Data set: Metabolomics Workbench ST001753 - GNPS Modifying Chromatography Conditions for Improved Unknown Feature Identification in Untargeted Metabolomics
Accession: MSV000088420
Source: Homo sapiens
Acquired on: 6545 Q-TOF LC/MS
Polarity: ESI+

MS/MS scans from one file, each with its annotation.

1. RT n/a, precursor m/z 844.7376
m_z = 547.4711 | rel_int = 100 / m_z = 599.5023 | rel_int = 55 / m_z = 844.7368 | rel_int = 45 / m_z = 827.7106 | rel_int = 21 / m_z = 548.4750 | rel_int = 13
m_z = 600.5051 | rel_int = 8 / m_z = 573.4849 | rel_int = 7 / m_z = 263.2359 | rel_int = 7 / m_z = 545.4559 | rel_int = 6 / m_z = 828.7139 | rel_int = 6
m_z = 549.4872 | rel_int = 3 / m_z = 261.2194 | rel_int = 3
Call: Lipid: TG 50:4 (C53H94O6, [M+NH4]+).
Peak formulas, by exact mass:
263.2359 = C18H31O+
545.4559 = C35H61O4+
547.4711 = C35H63O4+
573.4849 = C37H65O4+
599.5023 = C39H67O4+
827.7106 = C53H95O6+
844.7368 = C53H98NO6+ precursor

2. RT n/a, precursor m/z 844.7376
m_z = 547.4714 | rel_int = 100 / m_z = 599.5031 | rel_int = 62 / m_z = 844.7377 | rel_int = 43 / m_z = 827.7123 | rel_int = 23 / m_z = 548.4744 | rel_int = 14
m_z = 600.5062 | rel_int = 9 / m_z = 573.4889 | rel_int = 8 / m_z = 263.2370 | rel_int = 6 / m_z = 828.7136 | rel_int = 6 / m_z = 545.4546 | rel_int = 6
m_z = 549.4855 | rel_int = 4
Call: Lipid: TG 50:4 (C53H94O6, [M+NH4]+).
Peak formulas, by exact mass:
263.2370 = C18H31O+
545.4546 = C35H61O4+
547.4714 = C35H63O4+
573.4889 = C37H65O4+
599.5031 = C39H67O4+
827.7123 = C53H95O6+
844.7377 = C53H98NO6+ precursor

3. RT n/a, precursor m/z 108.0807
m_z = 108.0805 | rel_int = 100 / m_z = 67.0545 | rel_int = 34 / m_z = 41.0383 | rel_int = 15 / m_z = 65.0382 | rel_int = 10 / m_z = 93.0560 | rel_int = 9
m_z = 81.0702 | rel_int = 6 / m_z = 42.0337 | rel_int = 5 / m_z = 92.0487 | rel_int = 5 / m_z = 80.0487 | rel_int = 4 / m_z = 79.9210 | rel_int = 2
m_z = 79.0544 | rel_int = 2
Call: Neutral formula C7H9N ([M+H]+); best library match 2,6-Dimethylpyridine, SMILES Cc1cccc(C)n1. (Organoheterocyclic compounds > Pyridines and derivatives).
Peak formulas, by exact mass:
41.0383 = C3H5+
42.0337 = C2H4N+
65.0382 = C5H5+
67.0545 = C5H7+
79.0544 = C6H7+
80.0487 = C5H6N+
92.0487 = C6H6N+
108.0805 = C7H10N+ precursor

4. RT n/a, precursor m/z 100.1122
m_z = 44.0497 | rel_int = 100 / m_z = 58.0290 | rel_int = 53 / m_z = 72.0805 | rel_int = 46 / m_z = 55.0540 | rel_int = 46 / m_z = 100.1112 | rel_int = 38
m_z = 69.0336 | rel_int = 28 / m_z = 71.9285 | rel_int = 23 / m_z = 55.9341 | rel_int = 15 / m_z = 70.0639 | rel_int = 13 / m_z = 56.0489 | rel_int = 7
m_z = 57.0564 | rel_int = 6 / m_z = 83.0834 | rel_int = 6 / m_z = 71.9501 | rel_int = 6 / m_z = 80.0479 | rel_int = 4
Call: C6H14N+; most likely C6H13N as [M+H]+. No structure assigned.
Chance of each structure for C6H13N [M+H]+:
0.13 CC1CCCCN1
0.06 Cyclohexylamine, NC1CCCCC1
0.03 2,5-dimethylpyrrolidine, CC1CCC(C)N1
0.78 other
Peak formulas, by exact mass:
44.0497 = C2H6N+
55.0540 = C4H7+
56.0489 = C3H6N+
72.0805 = C4H10N+
100.1112 = C6H14N+ precursor

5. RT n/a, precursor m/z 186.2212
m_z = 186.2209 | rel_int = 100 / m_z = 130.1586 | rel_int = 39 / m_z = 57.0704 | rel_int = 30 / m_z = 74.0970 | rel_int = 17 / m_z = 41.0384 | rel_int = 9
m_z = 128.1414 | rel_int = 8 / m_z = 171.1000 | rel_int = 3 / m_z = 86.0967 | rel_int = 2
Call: Composition C12H28N+; not identified further. Class: Organonitrogen compounds.
Peak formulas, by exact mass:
41.0384 = C3H5+
57.0704 = C4H9+
74.0970 = C4H12N+
86.0967 = C5H12N+
130.1586 = C8H20N+
186.2209 = C12H28N+ precursor

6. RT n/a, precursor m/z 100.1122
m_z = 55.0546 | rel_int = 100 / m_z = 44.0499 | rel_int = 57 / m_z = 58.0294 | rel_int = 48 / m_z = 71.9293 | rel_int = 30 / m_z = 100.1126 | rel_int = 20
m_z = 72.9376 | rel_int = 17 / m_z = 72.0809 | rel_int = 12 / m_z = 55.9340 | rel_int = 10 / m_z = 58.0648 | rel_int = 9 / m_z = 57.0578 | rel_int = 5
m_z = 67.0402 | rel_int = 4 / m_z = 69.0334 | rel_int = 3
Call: C6H14N+; most likely C6H13N as [M+H]+. No structure assigned.
Chance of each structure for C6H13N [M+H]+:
0.23 CC1CCCCN1
0.06 4-Methylpiperidine, CC1CCNCC1
0.05 Hexamethyleneimine, C1CCCNCC1
0.05 Cyclohexylamine, NC1CCCCC1
0.61 other
Peak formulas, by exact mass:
44.0499 = C2H6N+
55.0546 = C4H7+
58.0648 = C3H8N+
72.0809 = C4H10N+
100.1126 = C6H14N+ precursor

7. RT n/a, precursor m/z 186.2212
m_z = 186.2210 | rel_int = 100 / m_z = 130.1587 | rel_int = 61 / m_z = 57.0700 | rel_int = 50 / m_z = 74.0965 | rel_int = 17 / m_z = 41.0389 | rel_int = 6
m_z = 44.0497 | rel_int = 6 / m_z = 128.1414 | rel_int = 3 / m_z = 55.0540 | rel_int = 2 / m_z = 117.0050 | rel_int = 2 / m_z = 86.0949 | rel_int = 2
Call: Composition C12H28N+; not identified further.
Peak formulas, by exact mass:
41.0389 = C3H5+
44.0497 = C2H6N+
57.0700 = C4H9+
74.0965 = C4H12N+
130.1587 = C8H20N+
186.2210 = C12H28N+ precursor

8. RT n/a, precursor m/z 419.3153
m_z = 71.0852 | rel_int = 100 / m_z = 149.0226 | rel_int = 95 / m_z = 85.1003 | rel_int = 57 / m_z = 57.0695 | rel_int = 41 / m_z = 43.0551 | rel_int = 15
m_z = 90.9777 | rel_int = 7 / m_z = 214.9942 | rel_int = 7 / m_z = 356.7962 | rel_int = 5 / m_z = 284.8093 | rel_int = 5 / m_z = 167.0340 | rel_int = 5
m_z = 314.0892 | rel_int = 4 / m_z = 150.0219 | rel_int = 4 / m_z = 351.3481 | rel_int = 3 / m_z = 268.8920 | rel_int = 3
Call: [M+H]+, C26H42O4, CC(CCOC(=O)c1ccccc1C(=O)OCCC(C)CC(C)(C)C)CC(C)(C)C, Bis(3,5,5-trimethylhexyl) phthalate [level 2] Isomers are not excluded.
Peak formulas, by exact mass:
43.0551 = C3H7+
57.0695 = C4H9+
71.0852 = C5H11+
85.1003 = C6H13+
149.0226 = C8H5O3+
167.0340 = C8H7O4+

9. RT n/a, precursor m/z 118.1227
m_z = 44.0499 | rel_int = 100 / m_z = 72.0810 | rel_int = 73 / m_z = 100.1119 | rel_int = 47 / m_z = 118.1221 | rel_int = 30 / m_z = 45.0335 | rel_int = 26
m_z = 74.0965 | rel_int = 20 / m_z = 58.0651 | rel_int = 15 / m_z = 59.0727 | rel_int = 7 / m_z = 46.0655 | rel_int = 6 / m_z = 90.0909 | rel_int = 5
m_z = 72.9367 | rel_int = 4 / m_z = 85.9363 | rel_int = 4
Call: [M+H]+ of N,N-Diethylethanolamine (C6H15NO); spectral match. CCN(CC)CCO.
Peak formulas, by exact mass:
44.0499 = C2H6N+
45.0335 = C2H5O+
46.0655 = C2H8N+
58.0651 = C3H8N+
72.0810 = C4H10N+
74.0965 = C4H12N+
100.1119 = C6H14N+
118.1221 = C6H16NO+ precursor

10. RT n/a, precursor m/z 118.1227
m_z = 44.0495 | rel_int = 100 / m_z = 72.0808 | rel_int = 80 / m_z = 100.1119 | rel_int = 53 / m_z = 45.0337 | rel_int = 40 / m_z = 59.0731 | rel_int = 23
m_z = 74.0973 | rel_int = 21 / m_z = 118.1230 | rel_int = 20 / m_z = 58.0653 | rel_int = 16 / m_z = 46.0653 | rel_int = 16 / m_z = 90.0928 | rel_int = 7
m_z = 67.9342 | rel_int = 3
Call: [M+H]+ of N,N-Diethylethanolamine (C6H15NO); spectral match. CCN(CC)CCO.
Peak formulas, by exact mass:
44.0495 = C2H6N+
45.0337 = C2H5O+
46.0653 = C2H8N+
58.0653 = C3H8N+
72.0808 = C4H10N+
100.1119 = C6H14N+
118.1230 = C6H16NO+ precursor

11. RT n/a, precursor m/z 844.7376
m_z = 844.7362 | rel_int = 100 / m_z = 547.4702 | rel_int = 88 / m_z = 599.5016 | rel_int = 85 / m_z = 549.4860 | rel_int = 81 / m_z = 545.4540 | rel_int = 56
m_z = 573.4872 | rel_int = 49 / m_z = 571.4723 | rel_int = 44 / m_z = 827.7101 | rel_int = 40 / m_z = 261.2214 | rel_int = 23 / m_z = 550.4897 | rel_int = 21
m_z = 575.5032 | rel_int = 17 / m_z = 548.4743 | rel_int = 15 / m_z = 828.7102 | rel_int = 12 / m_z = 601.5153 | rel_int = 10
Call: Level 3: TG 50:4 | C53H94O6 | [M+NH4]+.
Peak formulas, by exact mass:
261.2214 = C18H29O+
545.4540 = C35H61O4+
547.4702 = C35H63O4+
549.4860 = C35H65O4+
571.4723 = C37H63O4+
573.4872 = C37H65O4+
575.5032 = C37H67O4+
599.5016 = C39H67O4+
601.5153 = C39H69O4+
827.7101 = C53H95O6+
844.7362 = C53H98NO6+ precursor

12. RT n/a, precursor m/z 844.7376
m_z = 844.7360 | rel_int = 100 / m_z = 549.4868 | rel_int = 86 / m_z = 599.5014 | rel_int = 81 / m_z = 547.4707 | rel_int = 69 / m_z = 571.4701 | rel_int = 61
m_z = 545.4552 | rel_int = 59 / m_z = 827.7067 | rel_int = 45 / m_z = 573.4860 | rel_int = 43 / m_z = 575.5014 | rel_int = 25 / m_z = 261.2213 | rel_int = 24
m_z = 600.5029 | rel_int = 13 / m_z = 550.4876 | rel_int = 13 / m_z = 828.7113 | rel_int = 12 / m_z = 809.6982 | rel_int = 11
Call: Level 3: TG 50:4 | C53H94O6 | [M+NH4]+.
Peak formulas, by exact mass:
261.2213 = C18H29O+
545.4552 = C35H61O4+
547.4707 = C35H63O4+
549.4868 = C35H65O4+
571.4701 = C37H63O4+
573.4860 = C37H65O4+
575.5014 = C37H67O4+
599.5014 = C39H67O4+
809.6982 = C53H93O5+
827.7067 = C53H95O6+
844.7360 = C53H98NO6+ precursor

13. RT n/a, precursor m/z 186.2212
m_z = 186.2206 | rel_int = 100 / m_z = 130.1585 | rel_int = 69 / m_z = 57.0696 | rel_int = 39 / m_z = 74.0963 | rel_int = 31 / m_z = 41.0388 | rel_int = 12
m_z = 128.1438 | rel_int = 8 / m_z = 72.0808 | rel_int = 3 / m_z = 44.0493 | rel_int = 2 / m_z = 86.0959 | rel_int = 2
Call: [M+H]+ of Tributylamine (C12H27N); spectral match. CCCCN(CCCC)CCCC Regioisomers cannot be ruled out by MS2.
Peak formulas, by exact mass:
57.0696 = C4H9+ (*CCCC)
72.0808 = C4H10N+
74.0963 = C4H12N+
86.0959 = C5H12N+
128.1438 = C8H18N+ (*N(CCCC)CCCC)
130.1585 = C8H20N+ (*N(CCCC)CCCC)
186.2206 = C12H28N+ precursor

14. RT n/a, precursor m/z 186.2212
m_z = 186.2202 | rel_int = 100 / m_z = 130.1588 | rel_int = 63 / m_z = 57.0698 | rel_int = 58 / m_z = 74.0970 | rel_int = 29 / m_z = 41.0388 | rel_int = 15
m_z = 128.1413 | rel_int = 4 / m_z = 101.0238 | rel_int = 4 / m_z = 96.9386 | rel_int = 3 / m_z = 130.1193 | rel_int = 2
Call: Composition C12H28N+; not identified further. Class: Organonitrogen compounds.
Peak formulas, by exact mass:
41.0388 = C3H5+
57.0698 = C4H9+
74.0970 = C4H12N+
130.1588 = C8H20N+
186.2202 = C12H28N+ precursor

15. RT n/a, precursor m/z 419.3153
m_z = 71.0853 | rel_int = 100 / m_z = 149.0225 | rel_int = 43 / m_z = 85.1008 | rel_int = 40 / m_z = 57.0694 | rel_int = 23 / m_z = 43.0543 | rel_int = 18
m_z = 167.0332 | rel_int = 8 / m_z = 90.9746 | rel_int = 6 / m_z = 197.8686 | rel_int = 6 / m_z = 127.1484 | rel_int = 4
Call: Putatively Bis(3,5,5-trimethylhexyl) phthalate (C26H42O4, [M+H]+): CC(CCOC(=O)c1ccccc1C(=O)OCCC(C)CC(C)(C)C)CC(C)(C)C Isomers are not excluded.
Peak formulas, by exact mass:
43.0543 = C3H7+
57.0694 = C4H9+
71.0853 = C5H11+
85.1008 = C6H13+
127.1484 = C9H19+
149.0225 = C8H5O3+
167.0332 = C8H7O4+

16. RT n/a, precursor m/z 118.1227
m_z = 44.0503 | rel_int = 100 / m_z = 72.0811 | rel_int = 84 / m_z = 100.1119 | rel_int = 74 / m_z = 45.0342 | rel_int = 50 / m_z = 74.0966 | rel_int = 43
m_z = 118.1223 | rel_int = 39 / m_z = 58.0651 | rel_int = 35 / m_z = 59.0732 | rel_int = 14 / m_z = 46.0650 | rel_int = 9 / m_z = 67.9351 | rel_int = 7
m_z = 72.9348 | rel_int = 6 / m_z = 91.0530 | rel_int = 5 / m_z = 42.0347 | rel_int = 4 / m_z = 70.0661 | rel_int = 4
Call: Level 2: N,N-Diethylethanolamine | C6H15NO | [M+H]+ | CCN(CC)CCO No standard was run, so an isomer is possible. Class: Organic nitrogen compounds / Organonitrogen compounds.
Peak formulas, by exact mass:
44.0503 = C2H6N+
45.0342 = C2H5O+
46.0650 = C2H8N+
58.0651 = C3H8N+
72.0811 = C4H10N+
74.0966 = C4H12N+
100.1119 = C6H14N+
118.1223 = C6H16NO+ precursor

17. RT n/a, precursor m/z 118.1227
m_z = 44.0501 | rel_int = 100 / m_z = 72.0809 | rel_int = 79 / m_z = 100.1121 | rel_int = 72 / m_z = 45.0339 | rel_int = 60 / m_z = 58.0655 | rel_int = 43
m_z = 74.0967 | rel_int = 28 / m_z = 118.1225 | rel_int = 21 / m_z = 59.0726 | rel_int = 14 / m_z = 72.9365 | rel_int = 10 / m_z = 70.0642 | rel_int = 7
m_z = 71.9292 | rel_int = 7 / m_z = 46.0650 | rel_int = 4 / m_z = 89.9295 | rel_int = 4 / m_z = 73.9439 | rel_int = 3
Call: Level 2: N,N-Diethylethanolamine | C6H15NO | [M+H]+ | CCN(CC)CCO.
Peak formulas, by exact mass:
44.0501 = C2H6N+
45.0339 = C2H5O+
46.0650 = C2H8N+
58.0655 = C3H8N+
70.0642 = C4H8N+
72.0809 = C4H10N+
74.0967 = C4H12N+
100.1121 = C6H14N+
118.1225 = C6H16NO+ precursor

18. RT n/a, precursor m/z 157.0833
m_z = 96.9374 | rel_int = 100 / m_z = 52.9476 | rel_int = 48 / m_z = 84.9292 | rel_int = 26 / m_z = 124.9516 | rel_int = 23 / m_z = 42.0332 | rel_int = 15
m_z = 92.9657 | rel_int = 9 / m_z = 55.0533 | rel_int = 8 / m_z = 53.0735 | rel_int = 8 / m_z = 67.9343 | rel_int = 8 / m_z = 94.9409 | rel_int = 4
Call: Not annotated.

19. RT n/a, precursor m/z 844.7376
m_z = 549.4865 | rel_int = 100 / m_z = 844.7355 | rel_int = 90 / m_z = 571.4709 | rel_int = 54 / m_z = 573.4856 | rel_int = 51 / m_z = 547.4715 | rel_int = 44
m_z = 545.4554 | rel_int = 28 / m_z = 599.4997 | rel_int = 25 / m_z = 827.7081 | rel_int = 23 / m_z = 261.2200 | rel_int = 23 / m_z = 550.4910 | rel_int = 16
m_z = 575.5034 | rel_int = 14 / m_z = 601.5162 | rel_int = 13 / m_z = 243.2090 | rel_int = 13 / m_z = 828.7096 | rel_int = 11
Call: triacylglycerol; TG 50:4; C53H94O6; [M+NH4]+. Sum composition; the individual chains are not resolved.
Peak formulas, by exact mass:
261.2200 = C18H29O+
545.4554 = C35H61O4+
547.4715 = C35H63O4+
549.4865 = C35H65O4+
571.4709 = C37H63O4+
573.4856 = C37H65O4+
575.5034 = C37H67O4+
599.4997 = C39H67O4+
601.5162 = C39H69O4+
827.7081 = C53H95O6+
844.7355 = C53H98NO6+ precursor

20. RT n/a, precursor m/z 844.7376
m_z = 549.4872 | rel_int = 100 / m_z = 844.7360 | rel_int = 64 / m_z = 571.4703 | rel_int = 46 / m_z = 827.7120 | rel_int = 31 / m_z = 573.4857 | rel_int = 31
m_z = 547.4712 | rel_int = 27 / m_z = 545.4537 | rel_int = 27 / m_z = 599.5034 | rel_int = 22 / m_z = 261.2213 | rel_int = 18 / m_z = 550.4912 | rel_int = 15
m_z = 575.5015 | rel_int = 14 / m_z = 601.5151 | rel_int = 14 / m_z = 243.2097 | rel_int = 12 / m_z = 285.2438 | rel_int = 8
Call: triacylglycerol; TG 50:4; C53H94O6; [M+NH4]+.
Peak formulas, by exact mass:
243.2097 = C18H27+
261.2213 = C18H29O+
545.4537 = C35H61O4+
547.4712 = C35H63O4+
549.4872 = C35H65O4+
571.4703 = C37H63O4+
573.4857 = C37H65O4+
575.5015 = C37H67O4+
599.5034 = C39H67O4+
601.5151 = C39H69O4+
827.7120 = C53H95O6+
844.7360 = C53H98NO6+ precursor

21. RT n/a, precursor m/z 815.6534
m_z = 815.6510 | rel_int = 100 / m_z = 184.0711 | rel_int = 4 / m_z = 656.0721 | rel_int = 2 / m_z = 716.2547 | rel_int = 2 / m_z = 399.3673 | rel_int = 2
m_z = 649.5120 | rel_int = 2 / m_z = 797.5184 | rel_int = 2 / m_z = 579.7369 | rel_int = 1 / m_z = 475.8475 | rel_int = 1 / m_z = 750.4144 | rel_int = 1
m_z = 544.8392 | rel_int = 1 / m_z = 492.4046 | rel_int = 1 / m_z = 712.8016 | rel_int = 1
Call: Unknown.

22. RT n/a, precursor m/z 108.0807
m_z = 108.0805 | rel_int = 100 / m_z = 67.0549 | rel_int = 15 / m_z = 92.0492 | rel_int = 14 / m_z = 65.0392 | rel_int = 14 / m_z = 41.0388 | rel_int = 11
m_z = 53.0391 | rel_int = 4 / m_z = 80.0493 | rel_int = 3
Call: Composition C7H10N+; not identified further. Class: Pyridines and derivatives.
Peak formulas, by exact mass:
41.0388 = C3H5+
53.0391 = C4H5+
65.0392 = C5H5+
67.0549 = C5H7+
80.0493 = C5H6N+
92.0492 = C6H6N+
108.0805 = C7H10N+ precursor

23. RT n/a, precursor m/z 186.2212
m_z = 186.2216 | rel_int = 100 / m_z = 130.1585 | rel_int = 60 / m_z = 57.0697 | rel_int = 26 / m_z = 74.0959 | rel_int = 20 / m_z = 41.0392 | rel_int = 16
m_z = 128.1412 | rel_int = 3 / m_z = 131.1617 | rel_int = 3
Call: Composition C12H28N+; not identified further. Class: Organonitrogen compounds.
Peak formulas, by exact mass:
41.0392 = C3H5+
57.0697 = C4H9+
74.0959 = C4H12N+
130.1585 = C8H20N+
186.2216 = C12H28N+ precursor

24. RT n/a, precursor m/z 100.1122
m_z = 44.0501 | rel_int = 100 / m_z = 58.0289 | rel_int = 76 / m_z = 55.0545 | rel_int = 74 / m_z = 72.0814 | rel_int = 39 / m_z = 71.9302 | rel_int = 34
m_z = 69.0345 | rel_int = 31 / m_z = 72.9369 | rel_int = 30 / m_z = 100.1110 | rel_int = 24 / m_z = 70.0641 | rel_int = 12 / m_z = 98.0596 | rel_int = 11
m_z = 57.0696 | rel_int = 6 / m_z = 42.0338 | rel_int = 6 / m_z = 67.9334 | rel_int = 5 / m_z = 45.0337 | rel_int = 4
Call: C6H14N+; most likely C6H13N as [M+H]+. No structure assigned.
Chance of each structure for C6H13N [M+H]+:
0.13 CC1CCCCN1
0.06 Cyclohexylamine, NC1CCCCC1
0.03 2,5-dimethylpyrrolidine, CC1CCC(C)N1
0.78 other
Peak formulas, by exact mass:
42.0338 = C2H4N+
44.0501 = C2H6N+
55.0545 = C4H7+
57.0696 = C4H9+
70.0641 = C4H8N+
72.0814 = C4H10N+
100.1110 = C6H14N+ precursor

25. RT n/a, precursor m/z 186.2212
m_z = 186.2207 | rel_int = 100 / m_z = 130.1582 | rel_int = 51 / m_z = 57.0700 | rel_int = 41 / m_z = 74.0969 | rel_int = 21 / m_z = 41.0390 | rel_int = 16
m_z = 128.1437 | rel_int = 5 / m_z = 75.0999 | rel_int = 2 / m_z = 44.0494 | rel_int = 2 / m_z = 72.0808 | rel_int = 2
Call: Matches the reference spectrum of Tributylamine. Formula C12H27N, ion [M+H]+, structure CCCCN(CCCC)CCCC.
Peak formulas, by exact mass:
57.0700 = C4H9+ (*CCCC)
72.0808 = C4H10N+
74.0969 = C4H12N+
128.1437 = C8H18N+ (*N(CCCC)CCCC)
130.1582 = C8H20N+ (*N(CCCC)CCCC)
186.2207 = C12H28N+ precursor

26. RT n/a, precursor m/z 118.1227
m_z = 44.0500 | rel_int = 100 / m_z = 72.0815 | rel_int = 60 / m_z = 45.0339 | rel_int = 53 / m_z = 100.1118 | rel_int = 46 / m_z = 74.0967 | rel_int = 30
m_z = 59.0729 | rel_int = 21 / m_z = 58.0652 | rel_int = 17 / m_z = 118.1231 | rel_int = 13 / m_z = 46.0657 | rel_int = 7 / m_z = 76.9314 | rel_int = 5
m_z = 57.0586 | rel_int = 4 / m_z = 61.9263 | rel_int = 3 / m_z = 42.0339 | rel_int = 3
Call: Level 2: N,N-Diethylethanolamine | C6H15NO | [M+H]+ | CCN(CC)CCO. Belongs to Organic nitrogen compounds / Organonitrogen compounds.
Peak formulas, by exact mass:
44.0500 = C2H6N+
45.0339 = C2H5O+
46.0657 = C2H8N+
58.0652 = C3H8N+
72.0815 = C4H10N+
74.0967 = C4H12N+
100.1118 = C6H14N+
118.1231 = C6H16NO+ precursor

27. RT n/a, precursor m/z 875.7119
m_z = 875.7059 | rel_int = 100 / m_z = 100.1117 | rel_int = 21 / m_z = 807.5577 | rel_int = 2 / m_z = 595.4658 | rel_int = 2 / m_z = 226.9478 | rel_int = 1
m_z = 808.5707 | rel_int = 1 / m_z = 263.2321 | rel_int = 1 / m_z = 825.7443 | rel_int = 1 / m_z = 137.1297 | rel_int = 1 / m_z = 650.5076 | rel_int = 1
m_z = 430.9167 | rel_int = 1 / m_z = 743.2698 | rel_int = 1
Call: No annotation.

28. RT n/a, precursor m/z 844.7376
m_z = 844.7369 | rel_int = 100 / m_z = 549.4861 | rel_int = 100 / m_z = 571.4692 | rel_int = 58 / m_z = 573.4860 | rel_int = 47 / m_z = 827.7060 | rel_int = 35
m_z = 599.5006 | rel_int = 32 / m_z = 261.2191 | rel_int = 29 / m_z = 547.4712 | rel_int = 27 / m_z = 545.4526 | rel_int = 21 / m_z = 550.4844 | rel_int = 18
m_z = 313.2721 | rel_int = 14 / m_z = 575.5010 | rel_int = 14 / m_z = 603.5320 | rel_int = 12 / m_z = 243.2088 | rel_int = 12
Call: Level 3: TG 50:4 | C53H94O6 | [M+NH4]+.
Peak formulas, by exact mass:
313.2721 = C19H37O3+
547.4712 = C35H63O4+
549.4861 = C35H65O4+
571.4692 = C37H63O4+
573.4860 = C37H65O4+
575.5010 = C37H67O4+
599.5006 = C39H67O4+
603.5320 = C39H71O4+
844.7369 = C53H98NO6+ precursor

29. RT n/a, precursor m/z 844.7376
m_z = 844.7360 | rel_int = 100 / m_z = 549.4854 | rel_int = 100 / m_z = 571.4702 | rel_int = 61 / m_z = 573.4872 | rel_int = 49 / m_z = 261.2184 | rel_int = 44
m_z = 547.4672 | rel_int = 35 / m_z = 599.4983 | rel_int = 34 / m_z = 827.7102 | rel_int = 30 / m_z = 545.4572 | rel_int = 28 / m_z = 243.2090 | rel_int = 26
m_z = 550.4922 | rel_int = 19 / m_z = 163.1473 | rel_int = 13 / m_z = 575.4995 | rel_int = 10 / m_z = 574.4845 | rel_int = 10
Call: triacylglycerol; TG 50:4; C53H94O6; [M+NH4]+. Sum composition; the individual chains are not resolved.
Peak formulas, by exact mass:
163.1473 = C12H19+
545.4572 = C35H61O4+
549.4854 = C35H65O4+
571.4702 = C37H63O4+
573.4872 = C37H65O4+
827.7102 = C53H95O6+
844.7360 = C53H98NO6+ precursor

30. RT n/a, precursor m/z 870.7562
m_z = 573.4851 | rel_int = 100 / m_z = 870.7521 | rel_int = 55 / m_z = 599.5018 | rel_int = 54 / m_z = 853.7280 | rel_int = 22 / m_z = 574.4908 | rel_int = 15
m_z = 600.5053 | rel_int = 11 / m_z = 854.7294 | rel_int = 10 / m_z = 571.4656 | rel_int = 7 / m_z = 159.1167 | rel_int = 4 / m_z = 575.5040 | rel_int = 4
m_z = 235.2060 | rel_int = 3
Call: Lipid: TG 52:5 (C55H96O6, [M+NH4]+). Sum composition; the individual chains are not resolved.
Peak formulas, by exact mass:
573.4851 = C37H65O4+
599.5018 = C39H67O4+
853.7280 = C55H97O6+
870.7521 = C55H100NO6+ precursor
